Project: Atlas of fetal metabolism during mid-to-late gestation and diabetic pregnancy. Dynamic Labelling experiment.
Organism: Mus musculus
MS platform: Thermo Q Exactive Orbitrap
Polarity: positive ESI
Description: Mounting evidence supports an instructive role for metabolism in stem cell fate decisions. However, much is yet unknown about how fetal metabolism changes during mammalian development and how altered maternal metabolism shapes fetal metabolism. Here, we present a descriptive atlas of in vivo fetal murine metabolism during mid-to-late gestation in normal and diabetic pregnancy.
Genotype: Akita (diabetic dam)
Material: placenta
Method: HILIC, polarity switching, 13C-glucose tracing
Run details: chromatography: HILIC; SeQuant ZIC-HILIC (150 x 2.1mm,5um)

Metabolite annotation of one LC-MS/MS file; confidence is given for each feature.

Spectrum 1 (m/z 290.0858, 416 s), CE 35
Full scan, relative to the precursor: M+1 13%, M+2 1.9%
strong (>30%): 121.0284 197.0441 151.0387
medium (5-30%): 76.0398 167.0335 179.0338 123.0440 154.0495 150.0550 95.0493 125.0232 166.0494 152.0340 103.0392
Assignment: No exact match. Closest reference: N-acetylneuraminate, CC(=O)NC1C(O)CC(O)(C(=O)O)OC1C(O)C(O)CO ([M+H-2H2O]+ 274.0921), shifted by +15.9949 (+O). That gives C11H16NO8+. Most simply an extra oxygen (hydroxylated or oxidized form), position undetermined. The scaffold is a hypothesis.
Assigned peaks: 76.0398 C2H6NO2+; 95.0493 C6H7O+; 103.0392 C4H7O3+; 121.0284 C7H5O2+; 123.0440 C7H7O2+; 125.0232 C6H5O3+; 150.0550 C8H8NO2+; 151.0387 C8H7O3+; 152.0340 C7H6NO3+; 154.0495 C7H8NO3+; 166.0494 C8H8NO3+; 167.0335 C8H7O4+; 179.0338 C9H7O4+; 197.0441 C9H9O5+ (loss of C2H7NO3)

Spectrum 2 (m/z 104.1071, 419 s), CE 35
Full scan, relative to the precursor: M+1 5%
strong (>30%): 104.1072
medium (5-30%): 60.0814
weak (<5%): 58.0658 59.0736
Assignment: Composition C5H14NO+; not identified further. Possibly formed in the source. Confidence 1.00.
Assigned peaks: 58.0658 C3H8N+ (loss of C2H6O); 60.0814 C3H10N+ (loss of C2H4O); 104.1072 C5H14NO+ (precursor)

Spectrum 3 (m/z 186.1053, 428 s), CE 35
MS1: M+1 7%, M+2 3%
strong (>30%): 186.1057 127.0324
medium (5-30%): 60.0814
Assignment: Composition C8H16N3S+; not identified further. Confidence 1.00.
Assigned peaks: 60.0814 C3H10N+; 127.0324 C5H7N2S+ (loss of C3H9N); 186.1057 C8H16N3S+ (precursor)
Candidates for C8H16N3S [M]+, with the chance of each: C[N+](C)(C)CCc1c[nH]c(=S)[nH]1: 0.26; not listed: 0.74

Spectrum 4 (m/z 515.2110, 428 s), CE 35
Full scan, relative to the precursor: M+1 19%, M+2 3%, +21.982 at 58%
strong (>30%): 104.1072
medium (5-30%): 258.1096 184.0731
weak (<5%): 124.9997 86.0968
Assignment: Composition C16H41N2O12P2+; not identified further. Confidence 0.95.
Assigned peaks: 104.1072 C5H14NO+; 124.9997 C2H6O4P+; 184.0731 C5H15NO4P+; 258.1096 C8H21NO6P+
Candidates for C8H20NO6P [2M+H]+, with the chance of each: Glycero-3-phosphocholine, C[N+](C)(C)CCOP(=O)([O-])OCC(O)CO: 0.30; not listed: 0.70

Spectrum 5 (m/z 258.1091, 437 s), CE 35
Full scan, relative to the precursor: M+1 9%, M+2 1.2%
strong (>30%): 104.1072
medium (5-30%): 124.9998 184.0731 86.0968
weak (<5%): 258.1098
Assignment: C8H20NO6P, seen as [M+H]+. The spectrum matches Glycero-3-phosphocholine, C[N+](C)(C)CCOP(=O)([O-])OCC(O)CO (MSI level 2).
Assigned peaks: 86.0968 C5H12N+; 104.1072 C5H14NO+; 124.9998 C2H6O4P+; 184.0731 C5H15NO4P+ (loss of C3H6O2); 258.1098 C8H21NO6P+ (precursor)

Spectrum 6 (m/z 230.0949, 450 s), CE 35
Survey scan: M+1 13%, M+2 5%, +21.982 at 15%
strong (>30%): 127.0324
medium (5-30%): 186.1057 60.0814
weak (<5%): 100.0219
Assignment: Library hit: Ergothioneine; C9H15N3O2S; [M+H]+; C(Cc1c[nH]c(=S)[nH]1)(C(=O)[O-])[N+](C)(C)C. Isomers are not excluded.
Assigned peaks: 60.0814 C3H10N+ protonated trimethylamine; 100.0219 C4H6NS+; 127.0324 C5H7N2S+; 186.1057 C8H16N3S+ (loss of CO2)

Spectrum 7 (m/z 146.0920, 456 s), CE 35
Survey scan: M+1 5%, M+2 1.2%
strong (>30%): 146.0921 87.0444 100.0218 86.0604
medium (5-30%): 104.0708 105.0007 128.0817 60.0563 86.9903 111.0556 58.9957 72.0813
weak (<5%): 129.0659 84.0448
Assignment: Likely formula C5H11N3O2 ([M+H]+, ion C5H12N3O2+). Confidence 1.00.
Assigned peaks: 72.0813 C4H10N+ (loss of CH2N2O2); 84.0448 C4H6NO+ (loss of CH6N2O); 86.0604 C4H8NO+ (loss of CH4N2O); 87.0444 C4H7O2+ (loss of CH5N3); 104.0708 C4H10NO2+ (loss of CH2N2); 111.0556 C5H7N2O+ (loss of H2O + NH3); 128.0817 C5H10N3O+ (loss of H2O); 129.0659 C5H9N2O2+ (loss of NH3); 146.0921 C5H12N3O2+ (precursor)
Candidates for C5H11N3O2 [M+H]+, with the chance of each: 4-guanidinobutanoic acid, NC(N)=NCCCC(=O)O: 0.30; 4-(hydrazinylmethylideneamino)butanoic acid, NN=CNCCCC(=O)O: 0.30; not listed: 0.40

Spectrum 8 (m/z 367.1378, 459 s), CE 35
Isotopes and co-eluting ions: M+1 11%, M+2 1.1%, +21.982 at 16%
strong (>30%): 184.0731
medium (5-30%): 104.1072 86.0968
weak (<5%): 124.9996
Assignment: Composition C10H29N2O8P2+; not identified further. Another ion of the same compound would help confirm this. Confidence 0.98.
Assigned peaks: 86.0968 C5H12N+; 104.1072 C5H14NO+; 184.0731 C5H15NO4P+

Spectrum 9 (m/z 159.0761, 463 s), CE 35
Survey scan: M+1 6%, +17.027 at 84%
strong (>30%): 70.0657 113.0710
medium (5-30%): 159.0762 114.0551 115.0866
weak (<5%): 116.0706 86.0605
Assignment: Composition C6H11N2O3+; not identified further. Confidence 1.00.
Assigned peaks: 70.0657 C4H8N+ (loss of C2H3NO3); 113.0710 C5H9N2O+ (loss of CH2O2); 114.0551 C5H8NO2+ (loss of CH3NO); 115.0866 C5H11N2O+ (loss of CO2); 159.0762 C6H11N2O3+ (precursor)

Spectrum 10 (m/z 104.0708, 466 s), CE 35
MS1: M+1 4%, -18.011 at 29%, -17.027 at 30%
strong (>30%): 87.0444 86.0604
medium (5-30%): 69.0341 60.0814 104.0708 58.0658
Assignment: [M+H]+, C4H9NO2, NCCCC(=O)O, gamma-Aminobutyric acid [level 2] Ambiguous: 3-aminoisobutanoic acid (CC(CN)C(=O)O) fits too.
Assigned peaks: 60.0814 C3H10N+ (loss of CO2); 69.0341 C4H5O+ (loss of H2O + NH3); 86.0604 C4H8NO+ (loss of H2O); 87.0444 C4H7O2+ (loss of NH3); 104.0708 C4H10NO2+ (precursor)

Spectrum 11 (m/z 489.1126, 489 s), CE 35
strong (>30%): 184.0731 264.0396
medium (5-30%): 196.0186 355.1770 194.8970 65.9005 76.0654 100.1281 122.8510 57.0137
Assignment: Composition C14H27N4O11P2+; not identified further. Likely class: Pyrimidine nucleotides. Confidence 0.99.
Assigned peaks: 184.0731 C5H15NO4P+

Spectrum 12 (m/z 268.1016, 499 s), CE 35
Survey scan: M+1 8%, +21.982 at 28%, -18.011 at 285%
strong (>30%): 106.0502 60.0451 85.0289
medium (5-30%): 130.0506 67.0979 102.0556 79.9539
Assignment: Likely formula C9H17NO8 ([M+H]+, ion C9H18NO8+). Confidence 0.95.
Assigned peaks: 60.0451 C2H6NO+; 85.0289 C4H5O2+; 102.0556 C4H8NO2+; 106.0502 C3H8NO3+; 130.0506 C5H8NO3+
Candidates for C9H17NO8 [M+H]+, with the chance of each: O-(alpha-mannosyl)-serine, NC(COC1OC(CO)C(O)C(O)C1O)C(=O)O: 0.14; O=C(O)C(CO)NC1OC(CO)C(O)C(O)C1O: 0.14; not listed: 0.72

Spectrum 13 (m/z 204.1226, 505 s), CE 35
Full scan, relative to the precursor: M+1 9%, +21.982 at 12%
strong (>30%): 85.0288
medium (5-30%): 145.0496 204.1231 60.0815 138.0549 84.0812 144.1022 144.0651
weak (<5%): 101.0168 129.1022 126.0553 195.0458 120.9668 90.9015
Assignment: Level 3: C9H17NO4 | [M+H]+ | Acetylcarnitine or isomer | CC(=O)OC(CC(=O)[O-])C[N+](C)(C)C.
Assigned peaks: 60.0815 C3H10N+; 84.0812 C5H10N+; 85.0288 C4H5O2+; 144.1022 C7H14NO2+ (loss of C2H4O2); 145.0496 C6H9O4+ (loss of C3H9N); 204.1231 C9H18NO4+ (precursor)

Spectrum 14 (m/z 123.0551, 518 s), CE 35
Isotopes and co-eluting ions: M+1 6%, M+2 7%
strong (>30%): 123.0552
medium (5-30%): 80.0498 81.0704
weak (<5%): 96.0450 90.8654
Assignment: Likely formula C6H6N2O ([M+H]+, ion C6H7N2O+). Confidence 0.92.
Assigned peaks: 80.0498 C5H6N+ (loss of HNCO); 96.0450 C5H6NO+ (loss of HCN); 123.0552 C6H7N2O+ (precursor)
Candidates for C6H6N2O [M+H]+, with the chance of each: Nicotinamide, NC(=O)c1cccnc1: 0.30; Isonicotinamide, NC(=O)c1ccncc1: 0.30; not listed: 0.40

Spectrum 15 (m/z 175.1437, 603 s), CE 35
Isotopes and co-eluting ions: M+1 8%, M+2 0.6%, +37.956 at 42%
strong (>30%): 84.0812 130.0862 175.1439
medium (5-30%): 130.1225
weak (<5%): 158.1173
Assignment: Likely formula C8H18N2O2 ([M+H]+, ion C8H19N2O2+). Confidence 0.81.
Assigned peaks: 84.0812 C5H10N+ (loss of C3H9NO2); 130.0862 C6H12NO2+ (loss of C2H7N); 130.1225 C7H16NO+ (loss of CH3NO); 175.1439 C8H19N2O2+ (precursor)
Candidates for C8H18N2O2 [M+H]+, with the chance of each: N6,N6-Dimethyllysine, CN(C)CCCCC(N)C(=O)O: 0.38; 2-amino-6-(ethylamino)hexanoic acid, CCNCCCCC(N)C(=O)O: 0.05; not listed: 0.57

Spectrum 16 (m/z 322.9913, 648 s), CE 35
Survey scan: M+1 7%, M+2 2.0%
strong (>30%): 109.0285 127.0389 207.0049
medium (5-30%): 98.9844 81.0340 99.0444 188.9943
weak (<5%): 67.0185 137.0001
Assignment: Composition C6H13O11P2+; not identified further. Likely class: Organooxygen compounds. Confidence 1.00.
Assigned peaks: 67.0185 C4H3O+; 81.0340 C5H5O+; 98.9844 H4O4P+; 99.0444 C5H7O2+; 109.0285 C6H5O2+; 127.0389 C6H7O3+

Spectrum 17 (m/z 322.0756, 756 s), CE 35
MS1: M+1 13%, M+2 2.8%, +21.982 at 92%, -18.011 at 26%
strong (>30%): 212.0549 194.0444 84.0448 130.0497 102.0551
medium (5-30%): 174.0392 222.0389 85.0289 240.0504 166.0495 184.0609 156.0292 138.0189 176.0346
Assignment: Likely formula C11H15NO10 ([M+H]+, ion C11H16NO10+). Confidence 1.00.
Assigned peaks: 84.0448 C4H6NO+; 85.0289 C4H5O2+; 102.0551 C4H8NO2+; 130.0497 C5H8NO3+; 138.0189 C6H4NO3+; 156.0292 C6H6NO4+; 166.0495 C8H8NO3+; 174.0392 C6H8NO5+; 176.0346 C9H6NO3+; 184.0609 C8H10NO4+; 194.0444 C9H8NO4+; 212.0549 C9H10NO5+; 222.0389 C10H8NO5+; 240.0504 C10H10NO6+ (loss of CH6O4)
Candidates for C11H15NO10 [M+H]+, with the chance of each: O=C(O)CCC(NC(=O)CC(O)(CC(=O)O)C(=O)O)C(=O)O: 0.30; O=C(O)CCC(NC(=O)C(O)(CC(=O)O)CC(=O)O)C(=O)O: 0.23; NC(CCC(=O)O)C(=O)OC(CC(=O)O)(CC(=O)O)C(=O)O: 0.05; not listed: 0.42

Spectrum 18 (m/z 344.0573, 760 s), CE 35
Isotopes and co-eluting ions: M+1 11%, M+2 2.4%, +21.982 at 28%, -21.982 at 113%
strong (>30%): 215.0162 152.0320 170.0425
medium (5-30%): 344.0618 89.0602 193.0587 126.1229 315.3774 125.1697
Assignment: Likely formula C11H15NO10 ([M+Na]+, ion C11H15NNaO10+). Confidence 0.94.
Assigned peaks: 89.0602 C4H9O2+; 152.0320 C5H7NNaO3+; 170.0425 C5H9NNaO4+; 215.0162 C6H8NaO7+; 344.0618 C11H15NNaO10+ (precursor)
Candidates for C11H15NO10 [M+Na]+, with the chance of each: O=C(O)CCC(NC(=O)CC(O)(CC(=O)O)C(=O)O)C(=O)O: 0.16; O=C(O)CCC(NC(=O)C(O)(CC(=O)O)CC(=O)O)C(=O)O: 0.05; NC(CCC(=O)OC(CC(=O)O)(CC(=O)O)C(=O)O)C(=O)O: 0.05; NC(CCC(=O)O)C(=O)OC(CC(=O)O)(CC(=O)O)C(=O)O: 0.04; not listed: 0.70

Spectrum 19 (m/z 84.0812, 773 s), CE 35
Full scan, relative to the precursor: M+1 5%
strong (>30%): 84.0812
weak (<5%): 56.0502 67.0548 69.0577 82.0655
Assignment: Composition C5H10N+; not identified further. Confidence 1.00.
Assigned peaks: 56.0502 C3H6N+ (loss of C2H4); 67.0548 C5H7+ (loss of NH3); 84.0812 C5H10N+ (precursor)
Candidates, with the chance of each: 1,2,3,6-Tetrahydropyridine, C1=CCNCC1 as [M+H]+: 0.23; Pentanenitrile, CCCCC#N as [M+H]+: 0.07; Prolinol, OCC1CCCN1 as [M+H-H2O]+: 0.03; not listed: 0.67

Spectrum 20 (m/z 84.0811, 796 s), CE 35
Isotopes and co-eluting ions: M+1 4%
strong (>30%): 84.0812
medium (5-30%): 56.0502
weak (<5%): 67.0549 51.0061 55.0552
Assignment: Composition C5H10N+; not identified further. Confidence 1.00.
Assigned peaks: 55.0552 C4H7+ (loss of CH3N); 56.0502 C3H6N+ (loss of C2H4); 67.0549 C5H7+ (loss of NH3); 84.0812 C5H10N+ (precursor)
Candidates, with the chance of each: Prolinol, OCC1CCCN1 as [M+H-H2O]+: 0.26; piperidin-3-ol, OC1CCCNC1 as [M+H-H2O]+: 0.10; Tetrahydropyridine, C1=CNCCC1 as [M+H]+: 0.05; not listed: 0.59

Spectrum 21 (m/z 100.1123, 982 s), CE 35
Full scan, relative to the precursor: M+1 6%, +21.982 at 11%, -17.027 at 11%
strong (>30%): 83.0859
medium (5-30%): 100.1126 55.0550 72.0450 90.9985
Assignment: Composition C6H14N+; not identified further. Confidence 1.00.
Assigned peaks: 55.0550 C4H7+ (loss of C2H7N); 83.0859 C6H11+ (loss of NH3); 100.1126 C6H14N+ (precursor)

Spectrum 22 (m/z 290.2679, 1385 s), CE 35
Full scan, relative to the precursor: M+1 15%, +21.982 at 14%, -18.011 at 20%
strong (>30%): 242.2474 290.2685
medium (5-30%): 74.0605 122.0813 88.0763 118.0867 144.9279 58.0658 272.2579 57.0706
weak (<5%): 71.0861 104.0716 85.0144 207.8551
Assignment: Likely formula C16H35NO3 ([M+H]+, ion C16H36NO3+). Confidence 0.87.
Assigned peaks: 57.0706 C4H9+; 58.0658 C3H8N+; 71.0861 C5H11+; 74.0605 C3H8NO+; 88.0763 C4H10NO+; 118.0867 C5H12NO2+; 122.0813 C4H12NO3+; 242.2474 C15H32NO+ (loss of CH4O2); 272.2579 C16H34NO2+ (loss of H2O); 290.2685 C16H36NO3+ (precursor)
Candidates for C16H35NO3 [M+H]+, with the chance of each: N,N-bis(2-hydroxyethyl)dodecan-1-amine oxide, CCCCCCCCCCCC[N+]([O-])(CCO)CCO: 0.49; not listed: 0.51

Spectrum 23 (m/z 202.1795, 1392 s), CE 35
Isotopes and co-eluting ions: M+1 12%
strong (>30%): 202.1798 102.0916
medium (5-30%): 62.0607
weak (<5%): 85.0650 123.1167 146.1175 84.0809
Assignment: 4-Hydroxy-1-(2-hydroxyethyl)-2,2,6,6-tetramethylpiperidine, C11H23NO2, [M+H]+, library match (level 2). SMILES CC1(C)CC(O)CC(C)(C)N1CCO No standard was run, so an isomer is possible.
Assigned peaks: 62.0607 C2H8NO+; 84.0809 C5H10N+ tetrahydropyridinium (piperidine type); 85.0650 C5H9O+; 102.0916 C5H12NO+; 123.1167 C9H15+ (loss of C2H9NO2); 146.1175 C7H16NO2+ (loss of C4H8); 202.1798 C11H24NO2+ (precursor)

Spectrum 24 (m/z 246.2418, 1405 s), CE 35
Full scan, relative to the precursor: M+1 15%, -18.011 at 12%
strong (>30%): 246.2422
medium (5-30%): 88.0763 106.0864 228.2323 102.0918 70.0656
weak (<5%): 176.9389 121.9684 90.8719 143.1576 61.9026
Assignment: Composition C14H32NO2+; not identified further. Confidence 1.00.
Assigned peaks: 228.2323 C14H30NO+ (loss of H2O); 246.2422 C14H32NO2+ (precursor)
